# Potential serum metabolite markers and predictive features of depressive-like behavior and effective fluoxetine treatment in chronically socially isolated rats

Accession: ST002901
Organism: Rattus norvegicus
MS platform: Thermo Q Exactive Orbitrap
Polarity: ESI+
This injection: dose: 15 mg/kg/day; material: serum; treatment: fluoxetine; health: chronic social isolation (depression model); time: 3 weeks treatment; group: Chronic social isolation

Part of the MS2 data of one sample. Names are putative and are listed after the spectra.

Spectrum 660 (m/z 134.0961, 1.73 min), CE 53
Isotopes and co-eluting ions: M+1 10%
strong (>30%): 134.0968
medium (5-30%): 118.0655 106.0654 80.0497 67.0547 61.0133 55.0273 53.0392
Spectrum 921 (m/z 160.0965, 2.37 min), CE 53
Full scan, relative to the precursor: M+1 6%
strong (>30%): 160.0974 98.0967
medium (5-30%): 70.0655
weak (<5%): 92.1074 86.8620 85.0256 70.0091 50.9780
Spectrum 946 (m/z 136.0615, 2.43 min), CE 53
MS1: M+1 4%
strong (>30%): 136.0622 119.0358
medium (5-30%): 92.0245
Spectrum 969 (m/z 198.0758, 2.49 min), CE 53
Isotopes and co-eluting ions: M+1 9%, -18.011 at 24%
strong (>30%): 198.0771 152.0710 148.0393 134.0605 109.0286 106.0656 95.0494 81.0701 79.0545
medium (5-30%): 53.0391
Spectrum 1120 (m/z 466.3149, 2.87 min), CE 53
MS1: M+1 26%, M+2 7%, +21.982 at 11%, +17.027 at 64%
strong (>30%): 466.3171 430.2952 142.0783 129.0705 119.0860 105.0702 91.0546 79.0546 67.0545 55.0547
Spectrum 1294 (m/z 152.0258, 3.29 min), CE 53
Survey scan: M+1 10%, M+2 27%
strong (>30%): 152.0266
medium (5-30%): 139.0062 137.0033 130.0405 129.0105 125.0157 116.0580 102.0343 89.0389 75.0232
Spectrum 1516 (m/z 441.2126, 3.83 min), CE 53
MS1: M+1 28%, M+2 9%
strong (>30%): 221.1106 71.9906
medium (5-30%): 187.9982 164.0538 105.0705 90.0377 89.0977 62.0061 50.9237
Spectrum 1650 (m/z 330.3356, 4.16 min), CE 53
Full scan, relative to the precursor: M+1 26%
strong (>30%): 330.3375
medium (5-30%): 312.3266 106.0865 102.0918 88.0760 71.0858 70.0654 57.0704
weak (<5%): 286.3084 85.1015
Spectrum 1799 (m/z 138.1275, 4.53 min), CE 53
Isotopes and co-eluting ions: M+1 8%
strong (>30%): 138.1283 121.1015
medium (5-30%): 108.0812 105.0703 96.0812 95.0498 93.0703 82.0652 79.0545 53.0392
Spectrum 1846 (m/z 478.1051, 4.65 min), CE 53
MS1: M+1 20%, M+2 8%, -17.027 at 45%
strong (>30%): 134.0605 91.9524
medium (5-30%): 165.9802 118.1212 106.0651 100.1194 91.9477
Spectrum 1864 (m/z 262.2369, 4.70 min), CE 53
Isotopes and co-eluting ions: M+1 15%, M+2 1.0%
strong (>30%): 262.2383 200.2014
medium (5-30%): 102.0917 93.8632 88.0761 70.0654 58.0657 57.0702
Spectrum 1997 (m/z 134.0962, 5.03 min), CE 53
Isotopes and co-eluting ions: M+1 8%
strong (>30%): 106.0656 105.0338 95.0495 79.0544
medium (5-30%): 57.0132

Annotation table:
660 (134.0961): The ion is C9H12N+. Confidence 0.99.
Peaks:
  134.0968 C9H12N+ (precursor)
  118.0655 C8H8N+ loss of CH4
  106.0654 C7H8N+ loss of C2H4
  80.0497 C5H6N+ loss of C4H6
  67.0547 C5H7+ loss of C4H5N
  53.0392 C4H5+ loss of C5H7N
921 (160.0965): The ion is C7H14NO3+. Confidence 0.97.
Peaks:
  160.0974 C7H14NO3+ (precursor)
  98.0967 C6H12N+ loss of CH2O3
  70.0655 C4H8N+ loss of C3H6O3
946 (136.0615): The ion is C5H6N5+. Confidence 1.00.
Peaks:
  136.0622 C5H6N5+ (precursor)
  119.0358 C5H3N4+ loss of NH3
  92.0245 C4H2N3+ loss of CH4N2
969 (198.0758): C9H12NO4+; most likely C9H11NO4 as [M+H]+. No structure assigned.
Peaks:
  198.0771 C9H12NO4+ (precursor)
  152.0710 C8H10NO2+ loss of CH2O2
  148.0393 C8H6NO2+ loss of CH6O2
  134.0605 C8H8NO+ loss of CH2O2 + H2O
  109.0286 C6H5O2+ loss of C3H7NO2
  106.0656 C7H8N+ loss of C2H4O4
  95.0494 C6H7O+
  81.0701 C6H9+
  79.0545 C6H7+
  53.0391 C4H5+
Structure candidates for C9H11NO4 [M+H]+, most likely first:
  dopa, NC(Cc1ccc(O)c(O)c1)C(=O)O: 7%
  2-(4-hydroxy-3,5-dimethyl-6-oxo-1H-pyridin-2-yl)acetic acid, Cc1c(O)nc(CC(=O)O)c(C)c1O: 5%
  CC=C1C=C(C(=O)O)NC(C(=O)O)C1 (in silico): 4%
  other: 84%
1120 (466.3149): Level 3: C26H43NO6 | [M+H]+ | glycocholic acid or isomer | CC(CCC(=O)NCC(=O)O)C1CCC2C3C(O)CC4CC(O)CCC4(C)C3CC(O)C12C. (Lipids and lipid-like molecules / Steroids and steroid derivatives).
Peaks:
  466.3171 C26H44NO6+ (precursor)
  142.0783 C11H10+•
  129.0705 C10H9+
  119.0860 C9H11+
  105.0702 C8H9+
  91.0546 C7H7+
  79.0546 C6H7+
  67.0545 C5H7+
  55.0547 C4H7+
1294 (152.0258): Level 4: C8H7ClN+.
Peaks:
  152.0266 C8H7ClN+ (precursor)
  137.0033 C7H4ClN+•
  125.0157 C7H6Cl+ loss of HCN
  102.0343 C7H4N+ loss of CH3Cl
  89.0389 C7H5+ loss of CH2ClN
1516 (441.2126): The ion is C24H33N4S2+. Class: Benzene and substituted derivatives. Confidence 0.96.
Peaks:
  221.1106 C12H17N2S+
  164.0538 C9H10NS+
  105.0705 C8H9+
  90.0377 C3H8NS+
  71.9906 C2H2NS+
  62.0061 CH4NS+
1650 (330.3356): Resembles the [M+H]+ spectrum of Lauryldiethanolamine (CCCCCCCCCCCCN(CCO)CCO, m/z 274.2741); the precursor differs by +C4H8. Ion C20H44NO2+, neutral C20H43NO2. Likely change: C4H8 more (longer chain).
Peaks:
  330.3375 C20H44NO2+ (precursor)
  312.3266 C20H42NO+ loss of H2O
  106.0865 C4H12NO2+
  102.0918 C5H12NO+
  88.0760 C4H10NO+
  85.1015 C6H13+
  71.0858 C5H11+
  70.0654 C4H8N+
  57.0704 C4H9+
1799 (138.1275): The ion is C9H16N+.
Peaks:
  138.1283 C9H16N+ (precursor)
  121.1015 C9H13+ loss of NH3
  108.0812 C7H10N+ loss of C2H6
  96.0812 C6H10N+ loss of C3H6
  93.0703 C7H9+ loss of C2H7N
  82.0652 C5H8N+ loss of C4H8
  79.0545 C6H7+ loss of C3H9N
  53.0392 C4H5+ loss of C5H11N
1846 (478.1051): Unknown.
1864 (262.2369): The ion is C14H32NO3+. Class: Organonitrogen compounds.
Peaks:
  262.2383 C14H32NO3+ (precursor)
  200.2014 C12H26NO+ loss of C2H6O2
  102.0917 C5H12NO+
  88.0761 C4H10NO+
  70.0654 C4H8N+
  58.0657 C3H8N+
  57.0702 C4H9+
1997 (134.0962): The ion is C9H12N+.
Peaks:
  106.0656 C7H8N+ loss of C2H4
  79.0544 C6H7+ loss of C3H5N
Structure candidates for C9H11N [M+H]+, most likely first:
  1,2,3,4-Tetrahydroquinoline, c1ccc2c(c1)CCCN2: 27%
  other: 73%
